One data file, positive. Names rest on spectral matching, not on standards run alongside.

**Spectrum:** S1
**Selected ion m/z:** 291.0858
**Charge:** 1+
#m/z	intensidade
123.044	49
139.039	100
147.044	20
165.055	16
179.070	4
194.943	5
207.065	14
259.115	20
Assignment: Level 2: epicatechin | C15H14O6 | [M+H]+ | Oc1cc(O)c2c(c1)OC(c1ccc(O)c(O)c1)C(O)C2 Could also be 3`,4,4`,5,7-Pentahydroxyflavan (Oc1cc(O)c2c(c1)OC(c1ccc(O)c(O)c1)CC2O). tR 34 s.
Annotated peaks: 123.044 C7H7O2+; 139.039 C7H7O3+; 147.044 C9H7O2+; 165.055 C9H9O3+; 179.070 C10H11O3+; 207.065 C11H11O4+ (loss of C4H4O2)

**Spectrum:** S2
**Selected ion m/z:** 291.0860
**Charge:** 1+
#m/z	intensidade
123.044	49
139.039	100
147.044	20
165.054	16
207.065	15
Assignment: epicatechin, C15H14O6, [M+H]+, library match (level 2). SMILES Oc1cc(O)c2c(c1)OC(c1ccc(O)c(O)c1)C(O)C2 Could also be 3`,4,4`,5,7-Pentahydroxyflavan (Oc1cc(O)c2c(c1)OC(c1ccc(O)c(O)c1)CC2O). tR 46 s.
Annotated peaks: 123.044 C7H7O2+; 139.039 C7H7O3+; 147.044 C9H7O2+; 165.054 C9H9O3+; 207.065 C11H11O4+ (loss of C4H4O2)

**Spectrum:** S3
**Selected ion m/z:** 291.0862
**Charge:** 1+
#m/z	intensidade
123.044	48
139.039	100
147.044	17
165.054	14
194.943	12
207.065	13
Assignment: C15H14O6, seen as [M+H]+. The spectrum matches epicatechin, Oc1cc(O)c2c(c1)OC(c1ccc(O)c(O)c1)C(O)C2 (MSI level 2). Alternative with the same formula: 3`,4,4`,5,7-Pentahydroxyflavan (Oc1cc(O)c2c(c1)OC(c1ccc(O)c(O)c1)CC2O). Compound class: Flavonoids. tR 52 s.
Annotated peaks: 123.044 C7H7O2+; 139.039 C7H7O3+; 147.044 C9H7O2+; 165.054 C9H9O3+; 207.065 C11H11O4+ (loss of C4H4O2)

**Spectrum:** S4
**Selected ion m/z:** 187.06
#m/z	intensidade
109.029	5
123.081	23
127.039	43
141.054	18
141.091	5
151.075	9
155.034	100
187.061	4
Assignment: Unassigned. tR 54 s.

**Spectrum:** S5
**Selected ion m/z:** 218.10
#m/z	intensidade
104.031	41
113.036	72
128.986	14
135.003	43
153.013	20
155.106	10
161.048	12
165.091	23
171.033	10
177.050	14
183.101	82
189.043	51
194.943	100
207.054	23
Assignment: Unassigned. tR 64 s.

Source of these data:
Organisms in the study include: Homo sapiens, Felis catus
Instrument: qExactive
Preparation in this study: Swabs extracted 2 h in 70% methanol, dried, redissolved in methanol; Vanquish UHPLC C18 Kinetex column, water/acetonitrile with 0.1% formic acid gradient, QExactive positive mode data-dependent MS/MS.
Extract: 70% methanol swab extract
Method: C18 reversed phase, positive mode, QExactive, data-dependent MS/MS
Title: Fermentation Festival Samples GNPS
